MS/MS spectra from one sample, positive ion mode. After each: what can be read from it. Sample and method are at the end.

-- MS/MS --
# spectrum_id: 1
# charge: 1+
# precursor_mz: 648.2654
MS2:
'91.0549': 17 C7H7+
'93.0341': 17 C6H5O+
'103.0549': 27 C8H7+
'106.0416': 20 C7H6O+•
'107.0496': 12 C7H7O+
'121.0652': 21 C8H9O+
'123.0443': 12 C7H7O2+
'125.0599': 11 C7H9O2+
'131.0495': 58 C9H7O+
'137.0600': 15 C8H9O2+
'147.0447': 16 C9H7O2+
'149.0600': 30 C9H9O2+
'151.0388': 17 C8H7O3+
'163.0394': 11 C9H7O3+
'163.0758': 14 C10H11O2+
'167.0705': 68 C9H11O3+
'177.0548': 27 C10H9O3+
'181.0857': 23 C10H13O3+
'207.0661': 39 C11H11O4+
'209.0812': 100 C11H13O4+
'219.0651': 17 C12H11O4+
'221.0817': 33 C12H13O4+
ID: Ion C32H42NO13+, likely [M+NH4]+ of C32H38O13; structure open. Confidence 1.00. Collision energy 27.5.

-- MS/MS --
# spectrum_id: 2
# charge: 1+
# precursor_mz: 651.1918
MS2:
'55.0187': 54 C3H3O+
'69.0344': 16 C4H5O+
'81.0342': 12 C5H5O+
'85.0290': 18 C4H5O2+
'103.0548': 35 C8H7+
'127.0393': 17 C6H7O3+
'131.0494': 88 C9H7O+
'137.0598': 80 C8H9O2+
'145.0646': 14 C10H9O+
'151.0393': 20 C8H7O3+
'163.0756': 100 C10H11O2+
'167.0706': 34 C9H11O3+
'177.0549': 17 C10H9O3+
'181.0496': 68 C9H9O4+
'191.0705': 24 C11H11O3+
'207.0648': 10 C11H11O4+
'219.0650': 14 C12H11O4+
'223.0965': 10 C12H15O4+
'251.0916': 81 C13H15O5+
'289.1071': 45 C16H17O5+
'403.1390': 37 C21H23O8+
'651.1906': 28 precursor
ID: Ion C30H35O16+, likely [M+H]+ of C30H34O16; structure open. Confidence 0.83. Collision energy 27.5.

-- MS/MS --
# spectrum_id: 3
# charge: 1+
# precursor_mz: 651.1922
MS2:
'55.0187': 60 C3H3O+
'69.0343': 16 C4H5O+
'85.0291': 18 C4H5O2+
'103.0547': 31 C8H7+
'127.0393': 14 C6H7O3+
'131.0493': 91 C9H7O+
'137.0598': 91 C8H9O2+
'145.0650': 15 C10H9O+
'151.0392': 21 C8H7O3+
'163.0755': 100 C10H11O2+
'167.0704': 40 C9H11O3+
'173.0601': 13 C11H9O2+
'177.0549': 16 C10H9O3+
'181.0496': 74 C9H9O4+
'191.0703': 25 C11H11O3+
'219.0650': 16 C12H11O4+
'223.0963': 11 C12H15O4+
'233.0808': 13 C13H13O4+
'251.0916': 80 C13H15O5+
'289.1072': 43 C16H17O5+
'403.1391': 52 C21H23O8+
'651.1915': 29 precursor
ID: Ion C30H35O16+, likely [M+H]+ of C30H34O16; structure open. Confidence 0.83. Collision energy 27.5.

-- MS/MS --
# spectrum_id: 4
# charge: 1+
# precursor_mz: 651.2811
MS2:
'400.1686': 5
'414.1866': 5 C30H24NO+
'415.1938': 10
'429.2138': 8 C22H29N4O5+
'443.1835': 4 C23H27N2O7+
'444.1835': 4
'457.2047': 6
'458.2129': 5 C32H28NO2+
'471.2220': 9
'472.2313': 5
'473.1964': 5
'486.2051': 7
'490.1949': 4
'499.2138': 12
'503.2462': 5
'517.2238': 10
'531.2401': 13
'549.2504': 8 C33H33N4O4+
'559.2341': 100 C34H31N4O4+ (C3H8O3 lost)
'587.2285': 18 C35H31N4O5+ (C2H8O2 lost)
'619.2552': 99 C36H35N4O6+ (CH4O lost)
'651.2811': 24 precursor
ID: Ion C37H39N4O7+, likely [M+H]+ of C37H38N4O7; structure open. Confidence 0.96. Collision energy 27.5.
Possible structures for C37H38N4O7 [M+H]+ (probability): Petasiphyll A, C=Cc1c(C)c2cc3nc(c4c5[nH]c(cc6nc(cc1[nH]2)C(C=O)=C6CC)c(C)c5C(=O)C4(OC)C(=O)OC)C(CCC(=O)OC)C3C, p=0.13; C=Cc1c(C)c2cc3nc(c(C(=O)C(=O)OC)c4nc(cc5[nH]c(cc1[nH]2)c(C)c5CC)C(C)=C4C(=O)OC)C(CCC(=O)OC)=C3C (in silico), p=0.05; other, p=0.82

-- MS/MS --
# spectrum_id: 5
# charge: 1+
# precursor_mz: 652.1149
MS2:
'69.0343': 5 C4H5O+
'81.0343': 3
'85.0292': 3
'109.0289': 3
'127.0393': 6 C6H7O3+
'153.0183': 15 C7H5O4+
'187.0389': 5 C11H7O3+
'203.0340': 3
'213.0184': 3
'215.0338': 4 C12H7O4+
'231.0288': 16 C12H7O5+
'241.0134': 3
'257.0081': 2
'259.0240': 30 C13H7O6+
'275.0185': 3
'277.0345': 100 C13H9O7+
'303.0137': 28
'447.0563': 6 C20H15O12+
'465.0665': 3
ID: Ion C27H26NO18+, likely [M+NH4]+ of C27H22O18; structure open. Confidence 0.99. Collision energy 27.5.

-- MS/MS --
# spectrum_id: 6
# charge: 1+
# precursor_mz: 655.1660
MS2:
'69.0343': 2
'81.0342': 4
'91.0548': 21 C7H7+
'119.0495': 33 C8H7O+
'147.0441': 28 C9H7O2+
'157.0399': 3
'175.0391': 49 C10H7O3+
'179.0704': 2
'207.0653': 100 C11H11O4+
'287.0550': 29 C15H11O6+
'351.1078': 7 C17H19O8+
'369.1175': 3
ID: Ion C32H31O15+, likely [M+H]+ of C32H30O15; structure open. Confidence 0.97. Collision energy 27.5.
Possible structures for C32H30O15 [M+H]+ (probability): COc1cc(C=CC(=O)OCC2OC(Oc3cc(O)c4c(=O)cc(-c5ccc(O)c(O)c5)oc4c3)C(O)C(O)C2O)cc(OC)c1O (in silico), p=0.14; COc1cc(C=CC(=O)OC2C(CO)OC(Oc3cc4c(O)cc(=O)cc-4oc3-c3ccc(O)c(O)c3)C(O)C2O)cc(OC)c1O, p=0.05; COc1cc(C=CC(=O)OCC2OC(Oc3cc4c(=O)cc(O)cc-4oc3-c3ccc(O)c(O)c3)C(O)C(O)C2O)cc(OC)c1O (in silico), p=0.05; COc1cc(C=CC(=O)OCC2OC(Oc3cc4oc(-c5ccc(O)cc5)cc(=O)c4c(O)c3O)C(O)C(O)C2O)cc(OC)c1O (in silico), p=0.03; other, p=0.73

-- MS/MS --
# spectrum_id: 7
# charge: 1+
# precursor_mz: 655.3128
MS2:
'405.1626': 2
'407.2244': 4 C27H27N4+
'419.1809': 3 C21H27N2O7+
'421.1978': 2 C21H29N2O7+
'433.2072': 4
'434.2110': 4
'435.2185': 8
'447.2217': 1
'449.1912': 2 C34H25O+
'462.2039': 4 C26H28N3O5+
'463.2123': 4
'475.2136': 2
'477.2292': 2
'495.2383': 1
'509.2560': 2 C31H33N4O3+
'521.2571': 11
'549.2498': 18 C33H33N4O4+
'563.2664': 3 C34H35N4O4+ (C3H8O3 lost)
'581.2771': 4 C34H37N4O5+ (C3H6O2 lost)
'595.2933': 8 C35H39N4O5+ (C2H4O2 lost)
'609.2700': 9 C35H37N4O6+ (C2H6O lost)
'655.3128': 100 precursor
ID: Ion C37H43N4O7+, likely [M+H]+ of C37H42N4O7; structure open. Class: Tetrapyrroles and derivatives. Confidence 0.93. Collision energy 27.5.

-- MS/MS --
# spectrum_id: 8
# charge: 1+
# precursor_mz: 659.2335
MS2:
'67.0551': 3
'69.0344': 2
'79.0550': 2
'81.0343': 6 C5H5O+
'81.0706': 10 C6H9+
'91.0548': 3
'93.0704': 2
'95.0863': 3
'105.0703': 6 C8H9+
'109.0289': 4
'119.0859': 5 C9H11+
'121.0286': 2
'121.1015': 3
'123.1169': 3
'127.0392': 3
'147.1170': 10 C11H15+
'153.0185': 4
'165.1277': 7 C11H17O+
'229.1436': 3
'287.0552': 100 C15H11O6+
'355.1766': 2
ID: Composition C33H39O14+; not identified further. Confidence 0.99. Collision energy 27.5.

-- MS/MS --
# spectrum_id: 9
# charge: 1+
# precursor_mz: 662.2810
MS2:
'85.0291': 15 C4H5O2+
'91.0547': 19 C7H7+
'93.0704': 11 C7H9+
'103.0547': 13 C8H7+
'105.0701': 14 C8H9+
'106.0416': 11 C7H6O+•
'121.0288': 13 C7H5O2+
'121.0649': 20 C8H9O+
'131.0499': 12 C9H7O+
'137.0598': 19 C8H9O2+
'149.0601': 35 C9H9O2+
'153.0913': 11 C9H13O2+
'161.0597': 18 C10H9O2+
'163.0751': 14 C10H11O2+
'167.0706': 44 C9H11O3+
'177.0547': 24 C10H9O3+
'181.0499': 34 C9H9O4+
'181.0857': 23 C10H13O3+
'184.0735': 13 C9H12O4+•
'191.0703': 40 C11H11O3+
'203.0700': 13 C12H11O3+
'209.0811': 100 C11H13O4+
ID: Ion C33H44NO13+, likely [M+NH4]+ of C33H40O13; structure open. Confidence 0.94. Collision energy 27.5.

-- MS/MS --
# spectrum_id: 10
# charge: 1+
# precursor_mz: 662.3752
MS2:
'55.0551': 17 C4H7+
'57.0344': 23 C3H5O+
'67.0551': 45 C5H7+
'79.0550': 46 C6H7+
'81.0342': 52 C5H5O+
'81.0707': 31 C6H9+
'83.0862': 22 C6H11+
'85.0292': 18 C4H5O2+
'91.0549': 33 C7H7+
'93.0705': 50 C7H9+
'95.0498': 25 C6H7O+
'105.0703': 18 C8H9+
'107.0861': 27 C8H11+
'135.1170': 41 C10H15+
'193.1224': 34 C12H17O2+
'211.1331': 44 C12H19O3+
'255.1593': 93 C14H23O4+
'267.1594': 26 C15H23O4+
'285.1699': 26 C15H25O5+
'447.2751': 65
'465.2852': 100 C26H41O7+
'630.2281': 22
ID: Ion C32H56NO13+, likely [M+NH4]+ of C32H52O13; structure open. Confidence 0.93. Collision energy 27.5.

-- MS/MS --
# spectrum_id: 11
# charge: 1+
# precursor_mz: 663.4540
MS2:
'57.0708': 50
'91.0550': 6
'147.1169': 5
'153.0701': 5
'233.0368': 5
'251.0469': 15
'327.0783': 100 C18H16O4P+
'328.0820': 3
'383.1411': 77 C22H24O4P+
'384.1451': 2
'439.2038': 68 C26H32O4P+
'440.2087': 2
'495.2666': 76 C30H40O4P+
'551.3290': 94 C34H48O4P+
'552.3307': 5
'607.3915': 59 C38H56O4P+ (C4H8 lost)
'608.3942': 2
'663.4549': 12 precursor
ID: Formula C42H63O4P, ion [M+H]+. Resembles Tris(2,4-di-tert-butylphenyl)phosphate (CC(C)(C)c1ccc(OP(=O)(Oc2ccc(C(C)(C)C)cc2C(C)(C)C)Oc2ccc(C(C)(C)C)cc2C(C)(C)C)c(C(C)(C)C)c1) but not peak for peak; possibly an isomer. Collision energy 27.5.

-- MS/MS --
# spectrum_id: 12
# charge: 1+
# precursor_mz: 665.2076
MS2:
'79.0549': 2
'107.0497': 4
'115.0547': 3
'117.0702': 5 C9H9+
'123.0443': 6 C7H7O2+
'124.0522': 2
'145.0650': 7 C10H9O+
'155.0603': 4
'167.0705': 100 C9H11O3+
'173.0600': 16 C11H9O2+
'181.0496': 25 C9H9O4+
'205.0863': 4
'233.0808': 6 C13H13O4+
'235.0967': 3
'387.1440': 7 C21H23O7+
'399.1434': 2
'417.1547': 72 C22H25O8+
'418.1562': 2
ID: Ion C31H37O16+, likely [M+H]+ of C31H36O16; structure open. Confidence 0.70. Collision energy 27.5.

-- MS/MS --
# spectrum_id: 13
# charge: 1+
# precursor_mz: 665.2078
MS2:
'107.0496': 5 C7H7O+
'117.0703': 5 C9H9+
'123.0445': 4 C7H7O2+
'124.0520': 2
'145.0650': 8 C10H9O+
'155.0606': 3
'167.0705': 100 C9H11O3+
'173.0601': 20 C11H9O2+
'181.0497': 26 C9H9O4+
'205.0866': 4
'233.0816': 7 C13H13O4+
'235.0966': 3
'387.1433': 8 C21H23O7+
'399.1444': 3
'417.1548': 78 C22H25O8+
ID: Ion C31H37O16+, likely [M+H]+ of C31H36O16; structure open. Class: Lignan glycosides. Confidence 0.71. Collision energy 27.5.

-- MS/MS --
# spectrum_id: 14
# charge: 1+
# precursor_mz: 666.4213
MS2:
'93.0704': 13 C7H9+
'99.0810': 13 C6H11O+
'105.0704': 14 C8H9+
'107.0860': 24 C8H11+
'119.0859': 26 C9H11+
'121.1015': 14 C9H13+
'131.0857': 15 C10H11+
'133.1014': 23 C10H13+
'135.1171': 15 C10H15+
'145.1013': 17 C11H13+
'147.1169': 30 C11H15+
'159.1169': 14 C12H15+
'173.1325': 14 C13H17+
'185.1327': 13 C14H17+
'187.1484': 22 C14H19+
'199.1487': 15 C15H19+
'201.1640': 17 C15H21+
'205.1591': 17 C14H21O+
'283.2060': 24
'405.3153': 21
'423.3265': 31 C29H43O2+
'441.3368': 100 C29H45O3+
ID: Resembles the [M+NH4]+ spectrum of Pedunculoside (CC1CCC2(C(=O)OC3OC(CO)C(O)C(O)C3O)CCC3(C)C(=CCC4C5(C)CCC(O)C(C)(CO)C5CCC43C)C2C1(C)O, m/z 668.4368); the precursor differs by -H2. Formula C36H56O10, [M+NH4]+. The link is tentative. Collision energy 27.5.

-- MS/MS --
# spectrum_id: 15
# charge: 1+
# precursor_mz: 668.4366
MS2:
'67.0551': 69 C5H7+
'81.0342': 58 C5H5O+
'93.0704': 31 C7H9+
'95.0861': 31 C7H11+
'105.0704': 35 C8H9+
'107.0860': 36 C8H11+
'109.1017': 81 C8H13+
'119.0859': 66 C9H11+
'121.1016': 29 C9H13+
'131.0858': 34 C10H11+
'133.1014': 40 C10H13+
'145.1013': 28 C11H13+
'147.1170': 64 C11H15+
'187.1483': 45 C14H19+
'201.1639': 85 C15H21+
'205.1590': 70 C14H21O+
'229.1436': 94 C12H21O4+
'267.1594': 87 C15H23O4+
'407.3316': 50
'421.2588': 100 C24H37O6+
'425.3431': 42 C29H45O2+
'453.3374': 46
ID: Ion C36H62NO10+, likely [M+NH4]+ of C36H58O10; structure open. Confidence 0.88. Collision energy 27.5.

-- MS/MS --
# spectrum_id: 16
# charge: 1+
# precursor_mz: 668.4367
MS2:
'67.0551': 65 C5H7+
'81.0342': 50 C5H5O+
'81.0704': 33 C6H9+
'93.0705': 34 C7H9+
'105.0703': 34 C8H9+
'107.0859': 39 C8H11+
'109.1016': 83 C8H13+
'119.0858': 77 C9H11+
'133.1014': 31 C10H13+
'145.1012': 35 C11H13+
'147.1170': 62 C11H15+
'159.1172': 32 C12H15+
'187.1485': 48 C14H19+
'201.1638': 89 C15H21+
'205.1588': 81 C14H21O+
'229.1435': 95 C12H21O4+
'267.1590': 77 C15H23O4+
'407.3310': 52
'421.2589': 100 C24H37O6+
'425.3424': 47 C29H45O2+
'453.3365': 40
'471.3467': 50 C30H47O4+
ID: Ion C36H62NO10+, likely [M+NH4]+ of C36H58O10; structure open. Confidence 0.88. Collision energy 27.5.

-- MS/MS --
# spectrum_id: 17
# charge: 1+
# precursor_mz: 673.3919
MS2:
'55.0551': 1 C4H7+
'67.0551': 1 C5H7+
'81.0341': 1 C5H5O+
'81.0707': 1 C6H9+
'83.0497': 1 C5H7O+
'85.0292': 1 C4H5O2+
'91.0548': 1 C7H7+
'93.0705': 1 C7H9+
'97.0292': 1 C5H5O2+
'105.0703': 1 C8H9+
'107.0857': 1 C8H11+
'109.0286': 1 C6H5O2+
'119.0860': 1 C9H11+
'137.0598': 1 C8H9O2+
'147.0443': 1 C9H7O2+
'147.1177': 1 C11H15+
'185.0420': 5 C6H10NaO5+
'222.9474': 1
'245.0439': 1
'467.3544': 1 C31H47O3+
'511.3401': 11 C30H48NaO5+
'673.3924': 100 precursor
ID: Ion C36H58NaO10+, likely [M+Na]+ of C36H58O10; structure open. Confidence 0.90. Collision energy 27.5.
Possible structures for C36H58O10 [M+Na]+ (probability): Pedunculoside, CC1CCC2(C(=O)OC3OC(CO)C(O)C(O)C3O)CCC3(C)C(=CCC4C5(C)CCC(O)C(C)(CO)C5CCC43C)C2C1(C)O, p=0.07; CC1C(CO)CCC2(C(=O)OC3OC(CO)C(O)C(O)C3O)CCC3(C)C(=CCC4C5(C)CC(O)C(O)C(C)(C)C5CCC43C)C12, p=0.04; Rosamultin, CC1CCC2(C(=O)OC3OC(CO)C(O)C(O)C3O)CCC3(C)C(=CCC4C5(C)CC(O)C(O)C(C)(C)C5CCC43C)C2C1(C)O, p=0.03; other, p=0.86

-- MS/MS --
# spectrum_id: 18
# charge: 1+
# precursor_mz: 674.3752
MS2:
'57.0344': 18 C3H5O+
'67.0551': 39 C5H7+
'79.0550': 30 C6H7+
'81.0343': 74 C5H5O+
'81.0706': 40 C6H9+
'83.0499': 16 C5H7O+
'83.0862': 28 C6H11+
'91.0548': 31 C7H7+
'93.0704': 33 C7H9+
'95.0496': 23 C6H7O+
'105.0703': 21 C8H9+
'107.0859': 18 C8H11+
'119.0859': 18 C9H11+
'121.1014': 16 C9H13+
'193.1227': 27 C12H17O2+
'211.1327': 18 C12H19O3+
'228.2325': 17 C14H30NO+
'267.1593': 84 C15H23O4+
'269.1748': 22 C15H25O4+
'283.1540': 34 C15H23O5+
'459.2749': 43
'477.2852': 100 C27H41O7+
ID: Ion C33H56NO13+, likely [M+NH4]+ of C33H52O13; structure open. Confidence 0.90. Collision energy 27.5.

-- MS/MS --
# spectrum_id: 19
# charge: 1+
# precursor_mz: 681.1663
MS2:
'71.0500': 10 C4H7O+
'85.0291': 10 C4H5O2+
'121.0287': 3
'129.0550': 2
'153.0184': 2
'287.0552': 100 C15H11O6+
'329.0652': 2
'449.1081': 2
'535.1088': 12 C24H23O14+
ID: Ion C30H33O18+, likely [M+H]+ of C30H32O18; structure open. Confidence 0.97. Collision energy 27.5.
Possible structures for C30H32O18 [M+H]+ (probability): CC1OC(Oc2cc(O)c3c(=O)c(OC4OC(COC(=O)CC(=O)O)C(O)C(O)C4O)c(-c4ccc(O)cc4)oc3c2)C(O)C(O)C1O (in silico), p=0.17; Kaempferol 3-(6G-malonylneohesperidoside), CC1OC(OC2C(Oc3c(-c4ccc(O)cc4)oc4cc(O)cc(O)c4c3=O)OC(COC(=O)CC(=O)O)C(O)C2O)C(O)C(O)C1O, p=0.10; other, p=0.73

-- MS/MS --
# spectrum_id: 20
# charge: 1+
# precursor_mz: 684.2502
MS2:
'69.0343': 10 C4H5O+
'81.0343': 19 C5H5O+
'85.0291': 23 C4H5O2+
'87.0083': 10 C3H3O3+
'97.0290': 12 C5H5O2+
'100.1126': 10
'107.0498': 8 C7H7O+
'109.0288': 13 C6H5O2+
'117.0703': 13 C9H9+
'127.0392': 19 C6H7O3+
'145.0498': 7 C6H9O4+
'145.0649': 30 C10H9O+
'167.0704': 46 C9H11O3+
'173.0600': 58 C11H9O2+
'190.0626': 32 C11H10O3+•
'205.0862': 100 C12H13O3+
'217.0860': 39 C13H13O3+
'235.0968': 26 C13H15O4+
'265.1073': 33 C14H17O5+
'330.1100': 14 C18H18O6+•
'383.1494': 15 C22H23O6+
'401.1599': 19 C22H25O7+
ID: Composition C31H42NO16+; not identified further. Confidence 1.00. Collision energy 27.5.

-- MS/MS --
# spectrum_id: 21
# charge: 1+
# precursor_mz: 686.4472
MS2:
'93.0706': 27 C7H9+
'95.0861': 30 C7H11+
'105.0704': 34 C8H9+
'107.0861': 40 C8H11+
'119.0859': 56 C9H11+
'121.1016': 41 C9H13+
'131.0857': 27 C10H11+
'133.1015': 47 C10H13+
'135.1168': 26 C10H15+
'145.1015': 32 C11H13+
'147.0442': 42 C9H7O2+
'147.1170': 56 C11H15+
'159.1171': 33 C12H15+
'187.1482': 53 C14H19+
'189.1640': 29 C14H21+
'201.1639': 100 C15H21+
'205.1589': 75 C14H21O+
'407.3314': 48
'425.3419': 48
'453.3372': 54
'471.3476': 38
'489.3578': 53 C30H49O5+
ID: Ion C36H64NO11+, likely [M+NH4]+ of C36H60O11; structure open. Class: Prenol lipids. Confidence 0.99. Collision energy 27.5.

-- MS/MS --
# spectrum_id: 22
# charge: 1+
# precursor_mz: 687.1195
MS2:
'79.0185': 4 C5H3O+
'109.0289': 6 C6H5O2+
'125.0236': 3
'127.0393': 2
'143.0340': 5 C6H7O4+
'153.0184': 100 C7H5O4+
'163.0391': 5 C9H7O3+
'191.0340': 10 C10H7O4+
'209.0447': 4
'219.0291': 2
'237.0396': 28 C11H9O6+
'261.0397': 5 C13H9O6+
'279.0501': 8 C13H11O7+
'287.0551': 13 C15H11O6+
'297.0607': 2
'401.0719': 3
ID: Ion C31H27O18+, likely [M+H]+ of C31H26O18; structure open. Confidence 0.83. Collision energy 27.5.

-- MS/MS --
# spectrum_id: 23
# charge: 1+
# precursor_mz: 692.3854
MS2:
'55.0552': 37 C4H7+
'57.0344': 20 C3H5O+
'67.0551': 100 C5H7+
'69.0707': 18 C5H9+
'79.0550': 48 C6H7+
'81.0342': 15 C5H5O+
'81.0706': 82 C6H9+
'83.0862': 26 C6H11+
'85.0291': 20 C4H5O2+
'91.0549': 35 C7H7+
'93.0705': 50 C7H9+
'95.0862': 25 C7H11+
'97.1018': 18 C7H13+
'107.0860': 30 C8H11+
'109.1016': 53 C8H13+
'195.1381': 17 C12H19O2+
'229.1435': 52 C12H21O4+
'269.1748': 60 C15H25O4+
'301.1649': 17 C15H25O6+
'423.2749': 36 C24H39O6+
'495.2960': 62 C27H43O8+
'513.3060': 27 C27H45O9+
ID: Ion C33H58NO14+, likely [M+NH4]+ of C33H54O14; structure open. Confidence 0.95. Collision energy 27.5.

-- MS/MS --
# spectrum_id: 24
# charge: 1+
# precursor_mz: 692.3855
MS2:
'55.0551': 33 C4H7+
'57.0343': 18 C3H5O+
'67.0551': 100 C5H7+
'69.0707': 16 C5H9+
'79.0550': 42 C6H7+
'81.0706': 77 C6H9+
'83.0863': 22 C6H11+
'85.0291': 17 C4H5O2+
'91.0548': 30 C7H7+
'93.0705': 40 C7H9+
'95.0861': 22 C7H11+
'107.0860': 27 C8H11+
'109.1016': 46 C8H13+
'125.0965': 15 C8H13O+
'173.1174': 15 C9H17O3+
'195.1383': 18 C12H19O2+
'229.1437': 50 C12H21O4+
'269.1750': 55 C15H25O4+
'301.1651': 17 C15H25O6+
'423.2749': 31 C24H39O6+
'495.2958': 48 C27H43O8+
'513.3066': 23 C27H45O9+
ID: Ion C33H58NO14+, likely [M+NH4]+ of C33H54O14; structure open. Confidence 0.95. Collision energy 27.5.

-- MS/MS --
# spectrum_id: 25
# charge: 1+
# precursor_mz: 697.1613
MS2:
'69.0343': 4
'81.0343': 5 C5H5O+
'85.0291': 7 C4H5O2+
'87.0084': 3
'97.0290': 3
'109.0288': 4 C6H5O2+
'121.0285': 2
'127.0393': 6 C6H7O3+
'145.0499': 2
'153.0184': 2
'159.0292': 2
'287.0552': 100 C15H11O6+
'449.1085': 11 C21H21O11+
ID: Ion C30H33O19+, likely [M+H]+ of C30H32O19; structure open. Confidence 0.99. Collision energy 27.5.
Possible structures for C30H32O19 [M+H]+ (probability): O=C(O)CC(=O)OCC1OC(OCC2OC(Oc3c(-c4ccc(O)cc4)oc4cc(O)cc(O)c4c3=O)C(O)C(O)C2O)C(O)C(O)C1O (in silico), p=0.09; O=C(O)CC(=O)OCC1OC(Oc2c(-c3ccc(OC4OC(CO)C(O)C(O)C4O)cc3)oc3cc(O)cc(O)c3c2=O)C(O)C(O)C1O (in silico), p=0.04; Kaempferol 3-(6''-malonylglucoside)-7-glucoside, O=C(O)CC(=O)OCC1OC(Oc2c(-c3ccc(O)cc3)oc3cc(OC4OC(CO)C(O)C(O)C4O)cc(O)c3c2=O)C(O)C(O)C1O, p=0.04; other, p=0.83

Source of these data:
Organism listed for the study: Rosa multiflora
Mass spectrometer: Q Exactive
Data set: Reference metabolome of Rosa multiflora, several tissues, redundant spectra removed
